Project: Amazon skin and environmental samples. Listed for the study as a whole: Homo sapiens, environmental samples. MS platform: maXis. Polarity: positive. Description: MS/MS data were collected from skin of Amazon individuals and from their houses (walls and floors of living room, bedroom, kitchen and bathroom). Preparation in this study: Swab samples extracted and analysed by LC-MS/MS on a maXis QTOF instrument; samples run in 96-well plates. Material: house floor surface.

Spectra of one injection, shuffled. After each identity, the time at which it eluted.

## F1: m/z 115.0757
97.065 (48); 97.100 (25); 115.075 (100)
Composition C6H11O2+; not identified further. Elutes at 2.02 min.
Peak assignments: 115.075 C6H11O2+ (precursor); 97.065 C6H9O+ (H2O lost)
Possible structures for C6H10O2 [M+H]+ (probability): Gamma-Caprolactone, CCC1CCC(=O)O1: 0.10; not listed: 0.90

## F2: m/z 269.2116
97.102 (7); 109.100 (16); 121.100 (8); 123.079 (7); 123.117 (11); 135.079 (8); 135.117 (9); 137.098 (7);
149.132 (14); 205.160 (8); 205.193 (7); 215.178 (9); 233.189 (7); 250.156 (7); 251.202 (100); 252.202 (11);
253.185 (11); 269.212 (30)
Composition C16H29O3+; not identified further. Elutes at 4.92 min.
Peak assignments: 269.212 C16H29O3+ (precursor); 251.202 C16H27O2+ (H2O lost); 233.189 C16H25O+ (2 H2O lost); 205.160 C14H21O+ (C2H8O2 lost); 149.132 C11H17+; 135.117 C10H15+; 123.117 C9H15+; 109.100 C8H13+; 97.102 C7H13+

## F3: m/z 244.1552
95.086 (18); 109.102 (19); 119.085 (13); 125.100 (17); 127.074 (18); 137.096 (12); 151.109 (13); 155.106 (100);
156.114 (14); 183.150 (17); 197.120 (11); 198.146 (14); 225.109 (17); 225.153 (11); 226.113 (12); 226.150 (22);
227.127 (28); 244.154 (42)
Composition C12H22NO4+; not identified further. Elutes at 3.84 min.
Peak assignments: 244.154 C12H22NO4+ (precursor); 227.127 C12H19O4+ (NH3 lost); 155.106 C9H15O2+ (C3H7NO2 lost); 137.096 C9H13O+; 119.085 C9H11+; 109.102 C8H13+; 95.086 C7H11+

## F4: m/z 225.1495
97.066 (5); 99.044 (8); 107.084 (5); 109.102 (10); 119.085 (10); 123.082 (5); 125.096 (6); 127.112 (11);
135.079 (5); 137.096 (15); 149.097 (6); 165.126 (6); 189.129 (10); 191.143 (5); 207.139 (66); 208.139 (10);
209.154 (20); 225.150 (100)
Composition C13H21O3+; not identified further. Elutes at 3.49 min.
Peak assignments: 225.150 C13H21O3+ (precursor); 207.139 C13H19O2+ (H2O lost); 189.129 C13H17O+ (2 H2O lost); 149.097 C10H13O+ (C3H8O2 lost); 137.096 C9H13O+ (C4H8O2 lost); 127.112 C8H15O+ (C5H6O2 lost); 125.096 C8H13O+; 119.085 C9H11+; 109.102 C8H13+; 99.044 C5H7O2+

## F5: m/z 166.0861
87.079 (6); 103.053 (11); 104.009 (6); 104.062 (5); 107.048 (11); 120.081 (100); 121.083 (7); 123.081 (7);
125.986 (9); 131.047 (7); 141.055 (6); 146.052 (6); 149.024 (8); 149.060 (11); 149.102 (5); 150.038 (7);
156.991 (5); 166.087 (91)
C9H12NO2+; most likely C9H11NO2 as [M+H]+. No structure assigned. Elutes at 0.78 min.
Peak assignments: 166.087 C9H12NO2+ (precursor); 149.060 C9H9O2+ (NH3 lost); 123.081 C8H11O+ (HNCO lost); 120.081 C8H10N+ (CH2O2 lost)
Possible structures for C9H11NO2 [M+H]+ (probability): Phenylalanine, NC(Cc1ccccc1)C(=O)O: 0.12; not listed: 0.88

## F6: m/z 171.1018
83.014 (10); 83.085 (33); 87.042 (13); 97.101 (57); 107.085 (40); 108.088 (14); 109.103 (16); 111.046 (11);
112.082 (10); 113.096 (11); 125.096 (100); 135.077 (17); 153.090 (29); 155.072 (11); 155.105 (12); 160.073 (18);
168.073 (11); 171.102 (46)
Composition C9H15O3+; not identified further. Elutes at 3.34 min.
Peak assignments: 171.102 C9H15O3+ (precursor); 153.090 C9H13O2+ (H2O lost); 125.096 C8H13O+ (CH2O2 lost); 113.096 C7H13O+ (C2H2O2 lost); 107.085 C8H11+ (CH2O2 + H2O lost); 97.101 C7H13+ (C2H2O3 lost); 83.085 C6H11+ (C3H4O3 lost)

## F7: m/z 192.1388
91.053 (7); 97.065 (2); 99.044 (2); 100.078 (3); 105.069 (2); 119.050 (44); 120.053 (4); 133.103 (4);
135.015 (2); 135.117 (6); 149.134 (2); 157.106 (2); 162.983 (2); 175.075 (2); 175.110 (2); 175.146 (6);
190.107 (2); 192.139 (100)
Composition C12H18NO+; not identified further. Elutes at 4.45 min.
Peak assignments: 192.139 C12H18NO+ (precursor); 135.117 C10H15+ (C2H3NO lost); 119.050 C8H7O+ (C4H11N lost); 91.053 C7H7+

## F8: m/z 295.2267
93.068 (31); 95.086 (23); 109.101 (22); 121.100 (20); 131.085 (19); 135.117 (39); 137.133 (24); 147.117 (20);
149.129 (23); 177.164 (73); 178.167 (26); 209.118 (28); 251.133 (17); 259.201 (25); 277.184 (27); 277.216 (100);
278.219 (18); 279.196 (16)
Composition C18H31O3+; not identified further. Elutes at 4.97 min.
Peak assignments: 279.196 C17H27O3+ (CH4 lost); 277.216 C18H29O2+ (H2O lost); 209.118 C12H17O3+ (C6H14 lost); 177.164 C13H21+; 147.117 C11H15+; 137.133 C10H17+; 135.117 C10H15+; 131.085 C10H11+; 109.101 C8H13+; 95.086 C7H11+

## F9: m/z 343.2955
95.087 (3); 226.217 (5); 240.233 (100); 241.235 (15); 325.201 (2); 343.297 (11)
Composition C19H39N2O3+; not identified further. Class: Carboxylic acids and derivatives. Elutes at 4.88 min.
Peak assignments: 343.297 C19H39N2O3+ (precursor); 240.233 C15H30NO+; 226.217 C14H28NO+

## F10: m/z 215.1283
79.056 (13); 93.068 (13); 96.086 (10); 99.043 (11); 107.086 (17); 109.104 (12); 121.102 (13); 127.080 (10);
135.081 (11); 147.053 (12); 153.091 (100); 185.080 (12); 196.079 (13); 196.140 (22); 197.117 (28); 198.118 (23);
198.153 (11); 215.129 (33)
Composition C11H19O4+; not identified further. Elutes at 4.43 min.
Peak assignments: 215.129 C11H19O4+ (precursor); 197.117 C11H17O3+ (H2O lost); 185.080 C9H13O4+ (C2H6 lost); 153.091 C9H13O2+ (C2H6O2 lost); 135.081 C9H11O+ (C2H8O3 lost); 121.102 C9H13+ (C2H6O4 lost); 107.086 C8H11+

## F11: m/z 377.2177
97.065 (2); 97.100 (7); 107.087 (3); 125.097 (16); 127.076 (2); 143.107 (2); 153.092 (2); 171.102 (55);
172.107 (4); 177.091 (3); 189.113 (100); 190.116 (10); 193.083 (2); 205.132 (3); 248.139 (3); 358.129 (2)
Composition C18H33O8+; not identified further. Class: Fatty Acyls. Elutes at 3.47 min.
Peak assignments: 189.113 C9H17O4+; 171.102 C9H15O3+; 125.097 C8H13O+; 97.100 C7H13+

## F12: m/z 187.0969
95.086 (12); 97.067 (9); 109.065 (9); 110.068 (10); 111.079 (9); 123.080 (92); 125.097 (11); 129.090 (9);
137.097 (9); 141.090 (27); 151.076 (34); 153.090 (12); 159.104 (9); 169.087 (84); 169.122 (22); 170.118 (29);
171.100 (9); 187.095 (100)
C9H15O4+; most likely C9H14O4 as [M+H]+. No structure assigned. Elutes at 2.86 min.
Peak assignments: 187.095 C9H15O4+ (precursor); 169.087 C9H13O3+ (H2O lost); 151.076 C9H11O2+ (2 H2O lost); 141.090 C8H13O2+ (CH2O2 lost); 129.090 C7H13O2+ (C2H2O2 lost); 125.097 C8H13O+ (CH2O3 lost); 123.080 C8H11O+ (CH2O2 + H2O lost); 109.065 C7H9O+ (C2H6O3 lost); 95.086 C7H11+ (C2H4O4 lost)

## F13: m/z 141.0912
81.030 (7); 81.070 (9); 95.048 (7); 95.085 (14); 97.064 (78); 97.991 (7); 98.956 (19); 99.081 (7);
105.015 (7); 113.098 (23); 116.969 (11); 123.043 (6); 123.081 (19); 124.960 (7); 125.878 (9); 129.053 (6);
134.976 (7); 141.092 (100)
Composition C8H13O2+; not identified further. Elutes at 2.25 min.
Peak assignments: 141.092 C8H13O2+ (precursor); 123.081 C8H11O+ (H2O lost); 99.081 C6H11O+ (C2H2O lost); 97.064 C6H9O+ (C2H4O lost); 95.085 C7H11+ (CH2O2 lost); 81.070 C6H9+ (C2H4O2 lost)

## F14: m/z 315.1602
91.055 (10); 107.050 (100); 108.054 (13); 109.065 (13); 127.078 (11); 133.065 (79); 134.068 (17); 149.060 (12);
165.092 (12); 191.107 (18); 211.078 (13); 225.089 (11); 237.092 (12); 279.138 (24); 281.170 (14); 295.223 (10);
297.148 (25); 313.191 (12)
Composition C19H23O4+; not identified further. Elutes at 3.54 min.
Peak assignments: 297.148 C19H21O3+ (H2O lost); 279.138 C19H19O2+ (2 H2O lost); 237.092 C16H13O2+ (C3H10O2 lost); 191.107 C12H15O2+; 165.092 C10H13O2+; 149.060 C9H9O2+; 133.065 C9H9O+; 109.065 C7H9O+; 107.050 C7H7O+; 91.055 C7H7+

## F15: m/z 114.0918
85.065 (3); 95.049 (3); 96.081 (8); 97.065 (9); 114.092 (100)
C6H12NO+; most likely C6H11NO as [M+H]+. No structure assigned. Elutes at 1.44 min.
Peak assignments: 114.092 C6H12NO+ (precursor); 97.065 C6H9O+ (NH3 lost); 96.081 C6H10N+ (H2O lost); 85.065 C5H9O+ (CH3N lost)

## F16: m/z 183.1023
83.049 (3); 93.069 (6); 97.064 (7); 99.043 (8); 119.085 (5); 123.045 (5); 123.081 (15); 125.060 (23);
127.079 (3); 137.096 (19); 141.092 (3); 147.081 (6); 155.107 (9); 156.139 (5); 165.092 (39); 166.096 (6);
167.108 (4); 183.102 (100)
Composition C10H15O3+; not identified further. Elutes at 2.50 min.
Peak assignments: 183.102 C10H15O3+ (precursor); 165.092 C10H13O2+ (H2O lost); 155.107 C9H15O2+ (CO lost); 147.081 C10H11O+ (2 H2O lost); 141.092 C8H13O2+ (C2H2O lost); 137.096 C9H13O+ (CH2O2 lost); 125.060 C7H9O2+ (C3H6O lost); 123.081 C8H11O+ (C2H4O2 lost); 123.045 C7H7O2+ (C3H8O lost); 119.085 C9H11+ (CH2O2 + H2O lost); 99.043 C5H7O2+ (C5H8O lost); 97.064 C6H9O+ (C4H6O2 lost); 93.069 C7H9+ (C3H6O3 lost); 83.049 C5H7O+

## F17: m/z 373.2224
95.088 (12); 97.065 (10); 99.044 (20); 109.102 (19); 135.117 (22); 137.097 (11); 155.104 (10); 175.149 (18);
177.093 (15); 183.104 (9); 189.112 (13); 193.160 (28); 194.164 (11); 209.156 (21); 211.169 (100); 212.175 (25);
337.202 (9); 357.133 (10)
C19H33O7+; most likely C19H32O7 as [M+H]+. No structure assigned. Elutes at 3.48 min.
Peak assignments: 337.202 C19H29O5+ (2 H2O lost); 211.169 C13H23O2+; 193.160 C13H21O+; 189.112 C9H17O4+; 175.149 C13H19+; 137.097 C9H13O+; 135.117 C10H15+; 99.044 C5H7O2+; 97.065 C6H9O+

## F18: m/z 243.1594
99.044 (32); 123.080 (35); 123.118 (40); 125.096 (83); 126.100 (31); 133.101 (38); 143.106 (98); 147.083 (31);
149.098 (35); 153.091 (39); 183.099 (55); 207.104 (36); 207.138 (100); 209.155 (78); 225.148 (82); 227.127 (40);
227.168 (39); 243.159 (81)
Composition C13H23O4+; not identified further. Elutes at 3.22 min.
Peak assignments: 243.159 C13H23O4+ (precursor); 227.127 C12H19O4+ (CH4 lost); 225.148 C13H21O3+ (H2O lost); 207.138 C13H19O2+ (2 H2O lost); 153.091 C9H13O2+ (C4H10O2 lost); 143.106 C8H15O2+; 133.101 C10H13+; 125.096 C8H13O+; 123.080 C8H11O+; 99.044 C5H7O2+

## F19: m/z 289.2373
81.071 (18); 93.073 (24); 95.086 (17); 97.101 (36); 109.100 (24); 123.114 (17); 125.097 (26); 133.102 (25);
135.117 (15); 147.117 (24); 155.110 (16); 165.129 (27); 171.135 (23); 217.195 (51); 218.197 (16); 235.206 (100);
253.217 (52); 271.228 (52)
C16H33O4+; most likely C16H32O4 as [M+H]+. No structure assigned. Elutes at 4.69 min.
Peak assignments: 271.228 C16H31O3+ (H2O lost); 253.217 C16H29O2+ (2 H2O lost); 235.206 C16H27O+ (3 H2O lost); 217.195 C16H25+ (H8O4 lost); 147.117 C11H15+; 135.117 C10H15+; 133.102 C10H13+; 125.097 C8H13O+; 109.100 C8H13+; 97.101 C7H13+; 95.086 C7H11+; 81.071 C6H9+
Possible structures for C16H32O4 [M+H]+ (probability): 10,16-dihydroxyhexadecanoic acid, O=C(O)CCCCCCCCC(O)CCCCCCO: 0.08; 8,16-dihydroxyhexadecanoic acid, O=C(O)CCCCCCC(O)CCCCCCCCO: 0.03; not listed: 0.89

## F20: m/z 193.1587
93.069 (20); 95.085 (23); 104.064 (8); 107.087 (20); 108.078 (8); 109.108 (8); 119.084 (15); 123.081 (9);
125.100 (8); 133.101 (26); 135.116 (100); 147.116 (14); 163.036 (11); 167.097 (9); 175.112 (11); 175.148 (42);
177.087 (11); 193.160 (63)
Composition C13H21O+; not identified further. Elutes at 4.17 min.
Peak assignments: 193.160 C13H21O+ (precursor); 175.148 C13H19+ (H2O lost); 135.116 C10H15+ (C3H6O lost); 133.101 C10H13+ (C3H8O lost); 123.081 C8H11O+ (C5H10 lost); 95.085 C7H11+ (C6H10O lost); 93.069 C7H9+
Possible structures for C13H20O [M+H]+ (probability): beta-ionone, CC(=O)C=CC1=C(C)CCCC1(C)C: 0.15; Ionone, CC(=O)C=CC1C(C)=CCCC1(C)C: 0.13; pseudoionone, CC(=O)C=CC=C(C)CCC=C(C)C: 0.06; Edulan II, CC1CC=C2C(C)(C)CC=CC2(C)O1: 0.05; 4-(2,2,6-trimethylcyclohexylidene)but-3-en-2-one, CC(=O)C=C=C1C(C)CCCC1(C)C: 0.04; not listed: 0.57

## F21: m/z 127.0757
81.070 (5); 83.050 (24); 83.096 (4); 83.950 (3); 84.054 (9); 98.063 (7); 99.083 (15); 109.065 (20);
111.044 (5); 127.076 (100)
Composition C7H11O2+; not identified further. Elutes at 3.75 min.
Peak assignments: 127.076 C7H11O2+ (precursor); 111.044 C6H7O2+ (CH4 lost); 109.065 C7H9O+ (H2O lost); 83.050 C5H7O+ (C2H4O lost); 81.070 C6H9+ (CH2O2 lost)

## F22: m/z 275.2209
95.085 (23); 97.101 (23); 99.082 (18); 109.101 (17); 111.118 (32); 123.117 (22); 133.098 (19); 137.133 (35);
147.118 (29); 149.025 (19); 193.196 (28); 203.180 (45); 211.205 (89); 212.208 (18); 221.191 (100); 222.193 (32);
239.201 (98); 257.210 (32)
C15H31O4+; most likely C15H30O4 as [M+H]+. No structure assigned. Elutes at 5.20 min.
Peak assignments: 257.210 C15H29O3+ (H2O lost); 239.201 C15H27O2+ (2 H2O lost); 221.191 C15H25O+ (3 H2O lost); 211.205 C14H27O+ (CH2O2 + H2O lost); 203.180 C15H23+ (H8O4 lost); 193.196 C14H25+ (CH6O4 lost); 147.118 C11H15+; 137.133 C10H17+; 123.117 C9H15+; 111.118 C8H15+; 109.101 C8H13+; 97.101 C7H13+; 95.085 C7H11+

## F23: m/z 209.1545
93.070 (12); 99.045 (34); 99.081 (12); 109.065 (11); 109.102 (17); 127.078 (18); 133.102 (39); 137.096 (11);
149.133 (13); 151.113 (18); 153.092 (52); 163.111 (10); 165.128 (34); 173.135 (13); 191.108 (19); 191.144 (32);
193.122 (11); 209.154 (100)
Composition C13H21O2+; not identified further. Elutes at 3.74 min.
Peak assignments: 209.154 C13H21O2+ (precursor); 193.122 C12H17O2+ (CH4 lost); 191.144 C13H19O+ (H2O lost); 165.128 C11H17O+ (C2H4O lost); 163.111 C11H15O+ (C2H6O lost); 153.092 C9H13O2+ (C4H8 lost); 151.113 C10H15O+ (C3H6O lost); 149.133 C11H17+ (C2H4O2 lost); 137.096 C9H13O+ (C4H8O lost); 133.102 C10H13+ (C3H8O2 lost); 109.102 C8H13+; 109.065 C7H9O+; 99.081 C6H11O+; 99.045 C5H7O2+; 93.070 C7H9+

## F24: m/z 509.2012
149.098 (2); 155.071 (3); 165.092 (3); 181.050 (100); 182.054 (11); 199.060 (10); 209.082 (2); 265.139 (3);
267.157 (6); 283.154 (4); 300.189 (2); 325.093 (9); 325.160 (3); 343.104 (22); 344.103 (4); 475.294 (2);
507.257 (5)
C25H33O11+; most likely C25H32O11 as [M+H]+. No structure assigned. Elutes at 3.57 min.
Peak assignments: 343.104 C15H19O9+; 325.093 C15H17O8+; 283.154 C15H23O5+; 199.060 C9H11O5+; 181.050 C9H9O4+

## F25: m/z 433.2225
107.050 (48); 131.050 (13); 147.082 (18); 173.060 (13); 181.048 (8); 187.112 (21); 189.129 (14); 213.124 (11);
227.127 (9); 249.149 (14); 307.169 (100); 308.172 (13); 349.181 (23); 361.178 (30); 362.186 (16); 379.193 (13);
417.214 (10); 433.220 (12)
C24H33O7+; most likely C24H32O7 as [M+H]+. No structure assigned. Elutes at 3.86 min.
Peak assignments: 433.220 C24H33O7+ (precursor); 379.193 C24H27O4+ (3 H2O lost); 362.186 C24H26O3+•; 361.178 C24H25O3+ (H8O4 lost); 349.181 C23H25O3+ (CH8O4 lost); 307.169 C21H23O2+; 249.149 C15H21O3+; 227.127 C12H19O4+; 187.112 C13H15O+; 173.060 C11H9O2+; 131.050 C9H7O+; 107.050 C7H7O+

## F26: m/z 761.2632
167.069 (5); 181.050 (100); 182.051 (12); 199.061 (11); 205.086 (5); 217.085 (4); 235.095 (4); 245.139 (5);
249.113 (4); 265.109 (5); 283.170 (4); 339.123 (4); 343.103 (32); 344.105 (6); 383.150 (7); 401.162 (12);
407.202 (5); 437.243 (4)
C37H45O17+; most likely C37H44O17 as [M+H]+. No structure assigned. Elutes at 3.87 min.
Peak assignments: 407.202 C29H27O2+; 383.150 C22H23O6+; 343.103 C15H19O9+; 265.109 C14H17O5+; 245.139 C12H21O5+; 217.085 C13H13O3+; 205.086 C12H13O3+; 199.061 C9H11O5+; 181.050 C9H9O4+; 167.069 C9H11O3+
Possible structures for C37H44O17 [M+H]+ (probability): COc1cc(C(=O)OCC2OC(Oc3c(OC)cc(C4OCC5C(c6cc(OC)c(O)c(OC)c6)OCC45)cc3OC)C(O)C(O)C2O)cc(OC)c1O (in silico): 0.21; not listed: 0.79
